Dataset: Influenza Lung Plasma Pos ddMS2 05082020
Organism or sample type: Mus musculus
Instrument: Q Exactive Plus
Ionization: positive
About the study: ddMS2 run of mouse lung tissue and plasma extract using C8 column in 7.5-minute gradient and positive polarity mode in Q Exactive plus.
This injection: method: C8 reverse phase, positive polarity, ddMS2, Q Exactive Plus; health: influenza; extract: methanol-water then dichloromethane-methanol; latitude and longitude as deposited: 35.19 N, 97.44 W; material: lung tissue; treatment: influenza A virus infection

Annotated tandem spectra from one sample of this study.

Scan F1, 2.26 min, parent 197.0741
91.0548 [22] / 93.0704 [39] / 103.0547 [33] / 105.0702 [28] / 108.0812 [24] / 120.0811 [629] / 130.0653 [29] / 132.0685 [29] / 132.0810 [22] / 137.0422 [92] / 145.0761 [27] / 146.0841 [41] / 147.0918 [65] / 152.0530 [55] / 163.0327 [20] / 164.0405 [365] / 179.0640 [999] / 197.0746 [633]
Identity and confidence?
Level 4: C9H12N2OS | [M+H]+.
Peak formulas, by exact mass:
- 197.0746 C9H13N2OS+ precursor
- 179.0640 C9H11N2S+ loss of H2O
- 164.0405 C8H8N2S+•
- 152.0530 C8H10NS+ loss of CH3NO
- 147.0918 C9H11N2+ loss of H2OS
- 137.0422 C8H9S+ loss of CH4N2O
- 120.0811 C8H10N+ loss of CH3NOS

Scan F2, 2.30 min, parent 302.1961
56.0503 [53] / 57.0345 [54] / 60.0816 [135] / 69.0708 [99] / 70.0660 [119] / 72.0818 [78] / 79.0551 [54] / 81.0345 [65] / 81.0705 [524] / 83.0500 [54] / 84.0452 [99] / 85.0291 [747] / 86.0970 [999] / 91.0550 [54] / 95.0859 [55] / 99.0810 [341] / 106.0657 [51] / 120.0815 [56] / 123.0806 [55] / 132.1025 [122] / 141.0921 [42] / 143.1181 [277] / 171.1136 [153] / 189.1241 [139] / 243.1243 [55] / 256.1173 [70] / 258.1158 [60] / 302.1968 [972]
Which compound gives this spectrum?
CAR 8:1;O, C15H27NO5, [M+H]+; acylcarnitine by its class-specific fragments.
Peak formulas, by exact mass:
- 302.1968 C15H28NO5+ precursor
- 243.1243 C12H19O5+ loss of C3H9N
- 141.0921 C8H13O2+ loss of C7H15NO3
- 132.1025 C6H14NO2+ loss of C9H14O3
- 123.0806 C8H11O+ loss of C7H17NO4
- 120.0815 C8H10N+ loss of C7H18O5
- 106.0657 C7H8N+ loss of C8H20O5
- 99.0810 C6H11O+
- 95.0859 C7H11+
- 91.0550 C7H7+
- 86.0970 C5H12N+
- 85.0291 C4H5O2+
- 84.0452 C4H6NO+
- 83.0500 C5H7O+
- 81.0705 C6H9+
- 81.0345 C5H5O+
- 79.0551 C6H7+
- 72.0818 C4H10N+
- 70.0660 C4H8N+
- 69.0708 C5H9+
- 60.0816 C3H10N+
- 57.0345 C3H5O+
- 56.0503 C3H6N+

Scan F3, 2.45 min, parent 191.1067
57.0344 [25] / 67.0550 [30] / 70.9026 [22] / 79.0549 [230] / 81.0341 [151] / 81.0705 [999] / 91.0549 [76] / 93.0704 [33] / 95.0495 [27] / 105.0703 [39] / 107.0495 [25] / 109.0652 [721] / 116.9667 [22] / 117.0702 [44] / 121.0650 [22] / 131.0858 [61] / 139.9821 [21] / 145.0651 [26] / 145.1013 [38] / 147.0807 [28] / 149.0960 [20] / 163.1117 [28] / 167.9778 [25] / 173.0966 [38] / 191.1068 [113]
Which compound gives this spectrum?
Composition C12H15O2+; not identified further. Confidence 0.92.
Peak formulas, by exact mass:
- 191.1068 C12H15O2+ precursor
- 131.0858 C10H11+ loss of C2H4O2
- 117.0702 C9H9+ loss of C3H6O2
- 109.0652 C7H9O+ loss of C5H6O
- 91.0549 C7H7+ loss of C5H8O2
- 81.0705 C6H9+ loss of C6H6O2
- 81.0341 C5H5O+ loss of C7H10O
- 79.0549 C6H7+ loss of C6H8O2

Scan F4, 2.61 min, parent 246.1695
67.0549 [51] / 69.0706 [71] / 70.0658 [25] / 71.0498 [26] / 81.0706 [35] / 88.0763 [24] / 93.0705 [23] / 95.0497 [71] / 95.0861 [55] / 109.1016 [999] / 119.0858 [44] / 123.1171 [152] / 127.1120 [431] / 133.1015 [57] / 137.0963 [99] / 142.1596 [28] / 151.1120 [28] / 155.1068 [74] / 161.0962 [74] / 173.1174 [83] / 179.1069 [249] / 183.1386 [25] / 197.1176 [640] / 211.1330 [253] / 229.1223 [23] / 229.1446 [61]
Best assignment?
Composition C12H24NO4+; not identified further. Confidence 1.00.
Peak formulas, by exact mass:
- 229.1446 C12H21O4+ loss of NH3
- 211.1330 C12H19O3+ loss of H2O + NH3
- 197.1176 C11H17O3+ loss of CH7NO
- 179.1069 C11H15O2+ loss of CH9NO2
- 173.1174 C9H17O3+ loss of C3H7NO
- 161.0962 C11H13O+ loss of CH11NO3
- 155.1068 C9H15O2+ loss of C3H9NO2
- 137.0963 C9H13O+ loss of C3H11NO3
- 133.1015 C10H13+ loss of C2H11NO4
- 127.1120 C8H15O+ loss of C4H9NO3
- 123.1171 C9H15+ loss of C3H9NO4
- 119.0858 C9H11+ loss of C3H13NO4
- 109.1016 C8H13+ loss of C4H11NO4
- 95.0861 C7H11+ loss of C5H13NO4
- 95.0497 C6H7O+ loss of C6H17NO3
- 69.0706 C5H9+ loss of C7H15NO4
- 67.0549 C5H7+ loss of C7H17NO4

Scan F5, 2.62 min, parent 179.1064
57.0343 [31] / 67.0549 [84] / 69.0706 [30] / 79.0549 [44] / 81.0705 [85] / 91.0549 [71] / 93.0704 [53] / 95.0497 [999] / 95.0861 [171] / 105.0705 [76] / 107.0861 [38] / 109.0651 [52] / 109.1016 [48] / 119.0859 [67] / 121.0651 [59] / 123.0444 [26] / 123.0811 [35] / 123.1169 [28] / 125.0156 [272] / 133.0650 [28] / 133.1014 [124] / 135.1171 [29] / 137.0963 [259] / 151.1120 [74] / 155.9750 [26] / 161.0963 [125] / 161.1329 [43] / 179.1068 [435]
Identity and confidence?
Composition C11H15O2+; not identified further. Confidence 1.00. May be an in-source fragment of F4.
Peak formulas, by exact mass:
- 179.1068 C11H15O2+ precursor
- 161.0963 C11H13O+ loss of H2O
- 151.1120 C10H15O+ loss of CO
- 137.0963 C9H13O+ loss of C2H2O
- 133.1014 C10H13+ loss of CH2O2
- 121.0651 C8H9O+ loss of C3H6O
- 119.0859 C9H11+ loss of C2H4O2
- 109.1016 C8H13+ loss of C3H2O2
- 109.0651 C7H9O+ loss of C4H6O
- 105.0705 C8H9+ loss of C3H6O2
- 95.0861 C7H11+ loss of C4H4O2
- 95.0497 C6H7O+ loss of C5H8O
- 93.0704 C7H9+ loss of C4H6O2
- 91.0549 C7H7+ loss of C4H8O2
- 81.0705 C6H9+ loss of C5H6O2
- 79.0549 C6H7+ loss of C5H8O2
- 67.0549 C5H7+ loss of C6H8O2

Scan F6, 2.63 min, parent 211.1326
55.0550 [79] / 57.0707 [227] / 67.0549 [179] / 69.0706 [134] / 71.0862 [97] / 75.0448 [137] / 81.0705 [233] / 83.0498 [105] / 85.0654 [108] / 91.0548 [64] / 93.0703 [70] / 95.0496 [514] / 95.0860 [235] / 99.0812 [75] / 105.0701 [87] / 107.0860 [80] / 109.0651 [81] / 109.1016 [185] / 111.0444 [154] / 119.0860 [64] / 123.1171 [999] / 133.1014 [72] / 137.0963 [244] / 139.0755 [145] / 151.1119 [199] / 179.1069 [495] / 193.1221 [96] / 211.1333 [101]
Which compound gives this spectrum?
Composition C12H19O3+; not identified further. Confidence 1.00. Co-elutes with F4, which gives this ion as a fragment: possibly formed in the source.
Peak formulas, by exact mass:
- 211.1333 C12H19O3+ precursor
- 179.1069 C11H15O2+ loss of CH4O
- 151.1119 C10H15O+ loss of C2H4O2
- 139.0755 C8H11O2+ loss of C4H8O
- 137.0963 C9H13O+ loss of C3H6O2
- 133.1014 C10H13+ loss of C2H6O3
- 123.1171 C9H15+ loss of C3H4O3
- 119.0860 C9H11+ loss of C3H8O3
- 111.0444 C6H7O2+ loss of C6H12O
- 109.1016 C8H13+ loss of C4H6O3
- 109.0651 C7H9O+ loss of C5H10O2
- 107.0860 C8H11+ loss of C4H8O3
- 105.0701 C8H9+ loss of C4H10O3
- 99.0812 C6H11O+ loss of C6H8O2
- 95.0860 C7H11+ loss of C5H8O3
- 95.0496 C6H7O+ loss of C6H12O2
- 93.0703 C7H9+ loss of C5H10O3
- 91.0548 C7H7+ loss of C5H12O3
- 85.0654 C5H9O+ loss of C7H10O2
- 83.0498 C5H7O+ loss of C7H12O2
- 81.0705 C6H9+ loss of C6H10O3
- 75.0448 C3H7O2+ loss of C9H12O
- 71.0862 C5H11+ loss of C7H8O3
- 69.0706 C5H9+ loss of C7H10O3
- 67.0549 C5H7+ loss of C7H12O3
- 57.0707 C4H9+ loss of C8H10O3
- 55.0550 C4H7+ loss of C8H12O3

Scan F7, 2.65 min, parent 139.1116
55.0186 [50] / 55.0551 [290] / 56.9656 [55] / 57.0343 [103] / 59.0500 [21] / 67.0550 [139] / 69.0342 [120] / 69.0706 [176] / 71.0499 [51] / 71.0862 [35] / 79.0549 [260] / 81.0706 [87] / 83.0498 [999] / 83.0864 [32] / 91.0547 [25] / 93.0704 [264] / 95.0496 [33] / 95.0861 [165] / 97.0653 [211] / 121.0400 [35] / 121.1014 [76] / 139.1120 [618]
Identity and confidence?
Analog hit: Perillaldehyde | C=C(C)C1CC=C(C=O)CC1 | [M+H]+ | delta -12.0000 | -C. Likely C9H14O, observed as [M+H]+. Treat the relationship as a lead only.
Peak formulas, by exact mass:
- 139.1120 C9H15O+ precursor
- 121.1014 C9H13+ loss of H2O
- 97.0653 C6H9O+ loss of C3H6
- 95.0861 C7H11+ loss of C2H4O
- 95.0496 C6H7O+ loss of C3H8
- 93.0704 C7H9+ loss of C2H6O
- 91.0547 C7H7+ loss of C2H8O
- 83.0864 C6H11+ loss of C3H4O
- 83.0498 C5H7O+ loss of C4H8
- 81.0706 C6H9+ loss of C3H6O
- 79.0549 C6H7+ loss of C3H8O
- 71.0499 C4H7O+ loss of C5H8
- 69.0706 C5H9+ loss of C4H6O
- 69.0342 C4H5O+ loss of C5H10
- 67.0550 C5H7+ loss of C4H8O
- 59.0500 C3H7O+ loss of C6H8
- 57.0343 C3H5O+ loss of C6H10
- 55.0551 C4H7+ loss of C5H8O
- 55.0186 C3H3O+ loss of C6H12

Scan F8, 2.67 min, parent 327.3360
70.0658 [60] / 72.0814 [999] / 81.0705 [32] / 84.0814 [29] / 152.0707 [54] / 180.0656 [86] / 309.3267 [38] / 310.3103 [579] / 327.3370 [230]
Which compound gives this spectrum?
Ion C20H43N2O+, likely [M+H]+ of C20H42N2O; structure open. Confidence 0.97.
Peak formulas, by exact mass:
- 327.3370 C20H43N2O+ precursor
- 310.3103 C20H40NO+ loss of NH3
- 72.0814 C4H10N+
- 70.0658 C4H8N+

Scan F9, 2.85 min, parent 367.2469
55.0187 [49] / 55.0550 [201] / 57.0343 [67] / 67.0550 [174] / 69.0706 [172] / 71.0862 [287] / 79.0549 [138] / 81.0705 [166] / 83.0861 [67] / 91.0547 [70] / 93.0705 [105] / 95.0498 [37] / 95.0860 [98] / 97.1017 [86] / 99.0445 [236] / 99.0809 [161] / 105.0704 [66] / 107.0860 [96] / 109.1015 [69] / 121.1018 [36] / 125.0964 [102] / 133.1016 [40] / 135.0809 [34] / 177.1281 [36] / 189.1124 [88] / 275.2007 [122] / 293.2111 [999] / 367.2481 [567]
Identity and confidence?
Composition C21H35O5+; not identified further. Confidence 0.96.
Peak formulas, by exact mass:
- 367.2481 C21H35O5+ precursor
- 293.2111 C18H29O3+ loss of C3H6O2
- 275.2007 C18H27O2+ loss of C3H8O3
- 189.1124 C9H17O4+ loss of C12H18O
- 133.1016 C10H13+
- 125.0964 C8H13O+
- 109.1015 C8H13+
- 107.0860 C8H11+
- 105.0704 C8H9+
- 99.0809 C6H11O+
- 99.0445 C5H7O2+
- 97.1017 C7H13+
- 95.0860 C7H11+
- 93.0705 C7H9+
- 91.0547 C7H7+
- 83.0861 C6H11+
- 81.0705 C6H9+
- 79.0549 C6H7+
- 71.0862 C5H11+
- 69.0706 C5H9+
- 67.0550 C5H7+
- 57.0343 C3H5O+
- 55.0550 C4H7+
- 55.0187 C3H3O+

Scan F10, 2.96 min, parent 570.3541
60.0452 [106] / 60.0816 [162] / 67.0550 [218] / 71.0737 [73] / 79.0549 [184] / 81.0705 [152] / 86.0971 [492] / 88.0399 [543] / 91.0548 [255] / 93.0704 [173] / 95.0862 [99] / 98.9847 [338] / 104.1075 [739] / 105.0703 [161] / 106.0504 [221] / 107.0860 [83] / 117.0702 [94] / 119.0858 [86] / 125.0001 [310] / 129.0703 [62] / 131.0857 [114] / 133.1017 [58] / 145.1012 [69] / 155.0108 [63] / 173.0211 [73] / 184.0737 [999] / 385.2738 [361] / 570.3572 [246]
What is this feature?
[M+H]+ of LPC 22:5, C30H52NO7P (rule-based lipid annotation).
Peak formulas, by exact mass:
- 570.3572 C30H53NO7P+ precursor
- 184.0737 C5H15NO4P+
- 173.0211 C3H10O6P+
- 155.0108 C3H8O5P+
- 145.1012 C11H13+
- 133.1017 C10H13+
- 131.0857 C10H11+
- 129.0703 C10H9+
- 125.0001 C2H6O4P+
- 119.0858 C9H11+
- 117.0702 C9H9+
- 107.0860 C8H11+
- 106.0504 C3H8NO3+
- 105.0703 C8H9+
- 104.1075 C5H14NO+
- 98.9847 H4O4P+
- 95.0862 C7H11+
- 93.0704 C7H9+
- 91.0548 C7H7+
- 88.0399 C3H6NO2+
- 86.0971 C5H12N+
- 81.0705 C6H9+
- 79.0549 C6H7+
- 67.0550 C5H7+
- 60.0816 C3H10N+
- 60.0452 C2H6NO+

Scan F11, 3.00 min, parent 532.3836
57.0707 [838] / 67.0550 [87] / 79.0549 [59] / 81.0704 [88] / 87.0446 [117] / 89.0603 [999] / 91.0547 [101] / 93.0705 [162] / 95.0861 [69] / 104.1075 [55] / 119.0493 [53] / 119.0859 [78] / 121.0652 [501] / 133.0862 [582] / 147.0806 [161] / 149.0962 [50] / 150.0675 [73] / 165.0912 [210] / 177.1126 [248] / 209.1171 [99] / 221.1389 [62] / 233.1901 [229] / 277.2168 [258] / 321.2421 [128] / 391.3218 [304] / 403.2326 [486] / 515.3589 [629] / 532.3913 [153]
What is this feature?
Composition C28H54NO8+; not identified further. Confidence 0.99.
Peak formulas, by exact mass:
- 532.3913 C28H54NO8+ precursor
- 515.3589 C28H51O8+ loss of NH3
- 403.2326 C20H35O8+ loss of C8H19N
- 391.3218 C25H43O3+ loss of C3H11NO5
- 277.2168 C18H29O2+
- 233.1901 C16H25O+
- 209.1171 C12H17O3+
- 165.0912 C10H13O2+
- 149.0962 C10H13O+
- 147.0806 C10H11O+
- 121.0652 C8H9O+
- 119.0859 C9H11+
- 119.0493 C8H7O+
- 95.0861 C7H11+
- 93.0705 C7H9+
- 91.0547 C7H7+
- 87.0446 C4H7O2+
- 81.0704 C6H9+
- 79.0549 C6H7+
- 67.0550 C5H7+
- 57.0707 C4H9+

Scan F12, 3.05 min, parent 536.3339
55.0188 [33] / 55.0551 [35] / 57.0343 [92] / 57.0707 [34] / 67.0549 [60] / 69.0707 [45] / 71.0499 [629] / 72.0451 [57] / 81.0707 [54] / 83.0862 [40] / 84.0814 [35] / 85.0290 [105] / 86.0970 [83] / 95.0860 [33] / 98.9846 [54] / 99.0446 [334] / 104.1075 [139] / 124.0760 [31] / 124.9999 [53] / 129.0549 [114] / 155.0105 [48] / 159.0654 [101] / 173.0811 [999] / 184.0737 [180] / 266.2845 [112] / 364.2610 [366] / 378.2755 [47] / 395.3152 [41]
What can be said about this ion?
Composition C26H51NO8P+; not identified further. Confidence 0.98.
Peak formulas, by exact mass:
- 364.2610 C18H39NO4P+ loss of C8H12O4
- 266.2845 C18H36N+
- 184.0737 C5H15NO4P+
- 173.0811 C8H13O4+
- 159.0654 C7H11O4+
- 155.0105 C3H8O5P+
- 129.0549 C6H9O3+
- 124.9999 C2H6O4P+
- 104.1075 C5H14NO+
- 99.0446 C5H7O2+
- 98.9846 H4O4P+
- 86.0970 C5H12N+
- 85.0290 C4H5O2+
- 83.0862 C6H11+
- 81.0707 C6H9+
- 72.0451 C3H6NO+
- 71.0499 C4H7O+
- 69.0707 C5H9+
- 67.0549 C5H7+
- 57.0343 C3H5O+

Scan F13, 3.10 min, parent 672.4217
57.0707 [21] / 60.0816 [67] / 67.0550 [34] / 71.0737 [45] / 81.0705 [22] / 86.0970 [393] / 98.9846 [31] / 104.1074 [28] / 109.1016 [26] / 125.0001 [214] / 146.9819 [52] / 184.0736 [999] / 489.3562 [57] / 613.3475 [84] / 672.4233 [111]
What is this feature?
Composition C35H63NO9P+; not identified further. Class: Glycerophospholipids. Confidence 0.96.
Peak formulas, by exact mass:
- 672.4233 C35H63NO9P+ precursor
- 184.0736 C5H15NO4P+
- 125.0001 C2H6O4P+
- 86.0970 C5H12N+
- 60.0816 C3H10N+

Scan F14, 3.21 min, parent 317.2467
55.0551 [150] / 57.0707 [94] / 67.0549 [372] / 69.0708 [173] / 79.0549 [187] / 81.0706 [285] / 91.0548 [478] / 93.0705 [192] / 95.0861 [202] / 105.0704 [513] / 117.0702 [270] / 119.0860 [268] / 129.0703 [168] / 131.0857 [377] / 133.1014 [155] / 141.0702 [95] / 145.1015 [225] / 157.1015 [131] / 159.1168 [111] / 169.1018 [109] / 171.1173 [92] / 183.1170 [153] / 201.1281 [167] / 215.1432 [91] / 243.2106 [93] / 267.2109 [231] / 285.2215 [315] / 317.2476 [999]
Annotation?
Composition C21H33O2+; not identified further. Confidence 1.00.
Peak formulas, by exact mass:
- 317.2476 C21H33O2+ precursor
- 285.2215 C20H29O+ loss of CH4O
- 267.2109 C20H27+ loss of CH6O2
- 215.1432 C15H19O+ loss of C6H14O
- 201.1281 C14H17O+ loss of C7H16O
- 171.1173 C13H15+ loss of C8H18O2
- 169.1018 C13H13+ loss of C8H20O2
- 159.1168 C12H15+ loss of C9H18O2
- 157.1015 C12H13+ loss of C9H20O2
- 145.1015 C11H13+ loss of C10H20O2
- 141.0702 C11H9+ loss of C10H24O2
- 133.1014 C10H13+ loss of C11H20O2
- 131.0857 C10H11+ loss of C11H22O2
- 129.0703 C10H9+ loss of C11H24O2
- 119.0860 C9H11+ loss of C12H22O2
- 117.0702 C9H9+
- 105.0704 C8H9+
- 95.0861 C7H11+
- 93.0705 C7H9+
- 91.0548 C7H7+
- 81.0706 C6H9+
- 79.0549 C6H7+
- 69.0708 C5H9+
- 67.0549 C5H7+
- 57.0707 C4H9+
- 55.0551 C4H7+

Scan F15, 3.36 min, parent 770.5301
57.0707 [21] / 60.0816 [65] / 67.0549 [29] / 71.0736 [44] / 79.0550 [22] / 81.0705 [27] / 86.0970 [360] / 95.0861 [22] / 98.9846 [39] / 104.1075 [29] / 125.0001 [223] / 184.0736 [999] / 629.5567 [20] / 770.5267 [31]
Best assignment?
Composition C40H78NNaO9P+; not identified further. Class: Glycerophospholipids. This ion alone may not settle the call. Confidence 0.92.
Peak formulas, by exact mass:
- 770.5267 C40H78NNaO9P+ precursor
- 86.0970 C5H12N+
- 60.0816 C3H10N+

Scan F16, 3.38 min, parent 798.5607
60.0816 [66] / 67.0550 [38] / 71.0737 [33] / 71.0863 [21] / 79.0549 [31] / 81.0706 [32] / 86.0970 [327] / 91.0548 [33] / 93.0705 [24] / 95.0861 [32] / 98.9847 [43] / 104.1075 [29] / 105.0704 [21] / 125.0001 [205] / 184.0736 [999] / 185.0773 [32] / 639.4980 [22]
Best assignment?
Composition C42H82NNaO9P+; not identified further. This ion alone may not settle the call. Confidence 0.91.
Peak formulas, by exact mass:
- 86.0970 C5H12N+
- 60.0816 C3H10N+

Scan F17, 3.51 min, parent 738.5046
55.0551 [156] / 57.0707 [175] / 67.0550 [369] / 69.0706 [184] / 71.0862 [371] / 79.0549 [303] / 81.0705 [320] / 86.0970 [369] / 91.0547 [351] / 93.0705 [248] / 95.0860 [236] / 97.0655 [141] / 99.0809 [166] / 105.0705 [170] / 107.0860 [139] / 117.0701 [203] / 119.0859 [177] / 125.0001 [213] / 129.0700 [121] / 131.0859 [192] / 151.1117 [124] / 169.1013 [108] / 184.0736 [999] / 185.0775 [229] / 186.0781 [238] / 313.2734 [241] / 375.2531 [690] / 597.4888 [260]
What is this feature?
Composition C41H73NO8P+; not identified further. Confidence 0.98.
Peak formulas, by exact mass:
- 375.2531 C23H35O4+
- 184.0736 C5H15NO4P+
- 169.1013 C13H13+
- 151.1117 C10H15O+
- 131.0859 C10H11+
- 129.0700 C10H9+
- 125.0001 C2H6O4P+
- 119.0859 C9H11+
- 117.0701 C9H9+
- 107.0860 C8H11+
- 105.0705 C8H9+
- 99.0809 C6H11O+
- 97.0655 C6H9O+
- 95.0860 C7H11+
- 93.0705 C7H9+
- 91.0547 C7H7+
- 86.0970 C5H12N+
- 81.0705 C6H9+
- 79.0549 C6H7+
- 71.0862 C5H11+
- 69.0706 C5H9+
- 67.0550 C5H7+
- 57.0707 C4H9+
- 55.0551 C4H7+

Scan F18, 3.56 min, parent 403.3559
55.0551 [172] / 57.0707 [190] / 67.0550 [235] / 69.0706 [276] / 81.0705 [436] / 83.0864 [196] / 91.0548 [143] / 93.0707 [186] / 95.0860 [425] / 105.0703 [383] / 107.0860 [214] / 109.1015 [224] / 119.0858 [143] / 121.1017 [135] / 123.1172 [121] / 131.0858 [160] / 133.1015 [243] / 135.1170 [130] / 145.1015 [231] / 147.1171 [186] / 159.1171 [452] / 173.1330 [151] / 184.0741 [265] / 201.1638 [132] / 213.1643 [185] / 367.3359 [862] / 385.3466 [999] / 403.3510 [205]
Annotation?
Ion C27H47O2+, likely [M+H]+ of C27H46O2; structure open. Confidence 0.82.
Peak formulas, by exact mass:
- 385.3466 C27H45O+ loss of H2O
- 367.3359 C27H43+ loss of 2 H2O
- 213.1643 C16H21+ loss of C11H26O2
- 201.1638 C15H21+
- 173.1330 C13H17+
- 159.1171 C12H15+
- 147.1171 C11H15+
- 145.1015 C11H13+
- 135.1170 C10H15+
- 133.1015 C10H13+
- 131.0858 C10H11+
- 123.1172 C9H15+
- 121.1017 C9H13+
- 119.0858 C9H11+
- 109.1015 C8H13+
- 107.0860 C8H11+
- 105.0703 C8H9+
- 95.0860 C7H11+
- 93.0707 C7H9+
- 91.0548 C7H7+
- 83.0864 C6H11+
- 81.0705 C6H9+
- 69.0706 C5H9+
- 67.0550 C5H7+
- 57.0707 C4H9+
- 55.0551 C4H7+
Possible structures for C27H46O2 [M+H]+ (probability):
- CC(C)CCCC(C)C1CCC2C3CC4OC45CC(O)CCC5(C)C3CCC12C: 0.24
- 4beta-hydroxy-cholesterol (LMST01010014), CC(C)CCCC(C)C1CCC2C3CC=C4C(O)C(O)CCC4(C)C3CCC12C: 0.12
- 5Alpha-Cholestan-3Beta-Ol-6-One, CC(C)CCCC(C)C1CCC2C3CC(=O)C4CC(O)CCC4(C)C3CCC12C: 0.07
- CC(C)CCCC(C)C1CC(O)C2C3=C(CCC12C)C1(C)CCC(O)CC1CC3: 0.05
- CC(C)CCCC(C)C1CCC2C3CC(=O)C4CCC(O)CC4(C)C3CCC12C: 0.03
- other: 0.49

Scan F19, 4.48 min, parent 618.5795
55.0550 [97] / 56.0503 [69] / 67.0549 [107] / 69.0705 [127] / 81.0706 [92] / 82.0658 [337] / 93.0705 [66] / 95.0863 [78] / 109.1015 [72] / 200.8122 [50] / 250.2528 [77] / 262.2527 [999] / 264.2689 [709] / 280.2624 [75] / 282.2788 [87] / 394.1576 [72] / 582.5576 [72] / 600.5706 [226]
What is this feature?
Level 3: Cer 40:3;O2 | C40H75NO3 | [M+H]+.
Peak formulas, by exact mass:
- 264.2689 C18H34N+
- 109.1015 C8H13+
- 95.0863 C7H11+
- 93.0705 C7H9+
- 82.0658 C5H8N+
- 81.0706 C6H9+
- 69.0705 C5H9+
- 67.0549 C5H7+
- 56.0503 C3H6N+
- 55.0550 C4H7+

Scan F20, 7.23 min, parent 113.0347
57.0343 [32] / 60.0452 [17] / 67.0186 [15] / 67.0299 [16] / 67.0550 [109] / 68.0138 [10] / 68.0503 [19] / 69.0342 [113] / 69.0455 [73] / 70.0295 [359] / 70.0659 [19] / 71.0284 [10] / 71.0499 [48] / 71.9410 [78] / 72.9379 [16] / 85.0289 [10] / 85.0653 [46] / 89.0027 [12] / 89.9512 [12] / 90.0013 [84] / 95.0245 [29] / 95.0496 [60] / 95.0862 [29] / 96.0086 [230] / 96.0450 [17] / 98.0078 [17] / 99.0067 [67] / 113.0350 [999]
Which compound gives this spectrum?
Ion C4H5N2O2+, likely [M+H]+ of C4H4N2O2; structure open. Confidence 0.95.
Peak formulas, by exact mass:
- 113.0350 C4H5N2O2+ precursor
- 96.0086 C4H2NO2+ loss of NH3
- 95.0245 C4H3N2O+ loss of H2O
- 70.0295 C3H4NO+ loss of HNCO
- 69.0455 C3H5N2+ loss of CO2
- 67.0299 C3H3N2+ loss of CH2O2
- 57.0343 C3H5O+ loss of CN2O
Possible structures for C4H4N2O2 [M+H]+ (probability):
- Uracil, O=c1cc[nH]c(=O)[nH]1: 0.33
- other: 0.67
